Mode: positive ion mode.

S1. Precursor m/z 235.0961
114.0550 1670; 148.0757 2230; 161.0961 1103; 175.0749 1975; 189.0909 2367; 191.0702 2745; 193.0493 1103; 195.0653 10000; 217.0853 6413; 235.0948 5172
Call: Ion formula C13H15O4+; adduct and structure open. (p = 1.00). Retention 2.9 min.
Assigned peaks: 161.0961 C11H13O+ loss of C2H2O3 | 175.0749 C11H11O2+ loss of C2H4O2 | 189.0909 C12H13O2+ loss of CH2O2 | 191.0702 C11H11O3+ loss of C2H4O | 193.0493 C10H9O4+ loss of C3H6 | 195.0653 C10H11O4+ loss of C3H4 | 217.0853 C13H13O3+ loss of H2O | 235.0948 C13H15O4+ (precursor)

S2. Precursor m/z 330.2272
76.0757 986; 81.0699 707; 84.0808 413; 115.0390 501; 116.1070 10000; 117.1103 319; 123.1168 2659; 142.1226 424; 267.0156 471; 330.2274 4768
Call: Likely formula C17H31NO5 ([M+H]+, ion C17H32NO5+). Class: Fatty Acyls. (p = 0.97). Retention 2.7 min.
Structure candidates for C17H31NO5 [M+H]+, most likely first: 0.09 COCCN1C(C)(C)CC(OC(=O)CCCC(=O)O)CC1(C)C (in silico) | 0.06 COCCN1C(C)(C)CC(OC(=O)CCC(=O)OC)CC1(C)C (in silico) | 0.85 none of these
Assigned peaks: 76.0757 C3H10NO+ | 81.0699 C6H9+ | 84.0808 C5H10N+ | 115.0390 C5H7O3+ | 116.1070 C6H14NO+ | 123.1168 C9H15+ | 142.1226 C8H16NO+ | 330.2274 C17H32NO5+ (precursor)

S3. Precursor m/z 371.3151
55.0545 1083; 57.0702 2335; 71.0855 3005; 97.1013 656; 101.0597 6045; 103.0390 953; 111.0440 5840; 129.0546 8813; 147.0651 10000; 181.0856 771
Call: Tentative: Di(2-ethylhexyl) adipate (C22H42O4, [M+H]+), CCCCC(CC)COC(=O)CCCCC(=O)OCC(CC)CCCC, or a close isomer. Compound class: Fatty Acyls. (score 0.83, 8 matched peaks). Retention 2.5 min.
Assigned peaks: 55.0545 C4H7+ | 57.0702 C4H9+ | 71.0855 C5H11+ | 101.0597 C5H9O2+ | 111.0440 C6H7O2+ | 129.0546 C6H9O3+ | 147.0651 C6H11O4+

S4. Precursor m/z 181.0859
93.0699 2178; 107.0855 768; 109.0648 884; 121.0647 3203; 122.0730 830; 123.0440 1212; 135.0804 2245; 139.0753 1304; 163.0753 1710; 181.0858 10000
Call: Ion formula C10H13O3+; adduct and structure open. (p = 1.00). Retention 2.7 min.
Assigned peaks: 93.0699 C7H9+ loss of C3H4O3 | 107.0855 C8H11+ loss of C2H2O3 | 109.0648 C7H9O+ loss of C3H4O2 | 121.0647 C8H9O+ loss of C2H4O2 | 122.0730 C8H10O+• | 123.0440 C7H7O2+ loss of C3H6O | 135.0804 C9H11O+ loss of CH2O2 | 139.0753 C8H11O2+ loss of C2H2O | 163.0753 C10H11O2+ loss of H2O | 181.0858 C10H13O3+ (precursor)

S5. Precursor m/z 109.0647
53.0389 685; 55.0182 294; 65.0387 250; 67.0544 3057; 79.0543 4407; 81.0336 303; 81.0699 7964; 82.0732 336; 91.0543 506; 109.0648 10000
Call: Ion formula C7H9O+; adduct and structure open. (p = 1.00). Retention 2.7 min.
Assigned peaks: 53.0389 C4H5+ loss of C3H4O | 67.0544 C5H7+ loss of C2H2O | 79.0543 C6H7+ loss of CH2O | 81.0699 C6H9+ loss of CO | 91.0543 C7H7+ loss of H2O | 109.0648 C7H9O+ (precursor)

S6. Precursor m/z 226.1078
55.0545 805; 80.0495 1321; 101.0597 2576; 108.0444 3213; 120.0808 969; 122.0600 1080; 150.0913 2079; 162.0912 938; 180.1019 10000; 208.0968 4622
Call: Likely formula C11H15NO4 ([M+H]+, ion C11H16NO4+). (p = 1.00). Retention 2.7 min.
Structure candidates for C11H15NO4 [M+H]+, most likely first: 0.11 5-[2-formyl-5-(hydroxymethyl)pyrrol-1-yl]pentanoic acid, O=Cc1ccc(CO)n1CCCCC(=O)O (in silico) | 0.89 none of these
Assigned peaks: 55.0545 C4H7+ | 80.0495 C5H6N+ | 101.0597 C5H9O2+ | 108.0444 C6H6NO+ | 120.0808 C8H10N+ | 122.0600 C7H8NO+ | 150.0913 C9H12NO+ loss of C2H4O3 | 162.0912 C10H12NO+ loss of CH2O2 + H2O | 180.1019 C10H14NO2+ loss of CH2O2 | 208.0968 C11H14NO3+ loss of H2O

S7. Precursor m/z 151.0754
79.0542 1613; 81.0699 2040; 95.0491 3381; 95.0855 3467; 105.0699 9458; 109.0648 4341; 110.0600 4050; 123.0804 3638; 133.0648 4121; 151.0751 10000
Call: Ion formula C9H11O2+; adduct and structure open. (p = 1.00). Retention 2.6 min.
Assigned peaks: 79.0542 C6H7+ loss of C3H4O2 | 81.0699 C6H9+ loss of C3H2O2 | 95.0491 C6H7O+ loss of C3H4O | 95.0855 C7H11+ loss of C2O2 | 105.0699 C8H9+ loss of CH2O2 | 109.0648 C7H9O+ loss of C2H2O | 123.0804 C8H11O+ loss of CO | 133.0648 C9H9O+ loss of H2O | 151.0751 C9H11O2+ (precursor)

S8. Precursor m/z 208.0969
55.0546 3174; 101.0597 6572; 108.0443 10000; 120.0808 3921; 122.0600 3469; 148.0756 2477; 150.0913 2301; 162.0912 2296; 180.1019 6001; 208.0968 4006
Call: Ion formula C11H14NO3+; adduct and structure open. (p = 0.99). Retention 2.7 min.
Assigned peaks: 55.0546 C4H7+ | 101.0597 C5H9O2+ | 108.0443 C6H6NO+ | 120.0808 C8H10N+ loss of C3H4O3 | 122.0600 C7H8NO+ loss of C4H6O2 | 148.0756 C9H10NO+ loss of C2H4O2 | 150.0913 C9H12NO+ loss of C2H2O2 | 162.0912 C10H12NO+ loss of CH2O2 | 180.1019 C10H14NO2+ loss of CO | 208.0968 C11H14NO3+ (precursor)

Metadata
Source: Alternaria
Acquired on: Q Exactive
Study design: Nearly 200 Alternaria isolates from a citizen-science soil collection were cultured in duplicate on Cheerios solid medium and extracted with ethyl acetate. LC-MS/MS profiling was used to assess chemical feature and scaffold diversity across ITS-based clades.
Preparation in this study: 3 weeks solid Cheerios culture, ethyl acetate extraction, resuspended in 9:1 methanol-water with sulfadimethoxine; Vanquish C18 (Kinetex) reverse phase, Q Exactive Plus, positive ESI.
Time: 3 weeks
Material: fungal culture extract
Extract: ethyl acetate
Method: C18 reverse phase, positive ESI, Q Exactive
Data set: Chemical and Genetic Fungal Diversity
MassIVE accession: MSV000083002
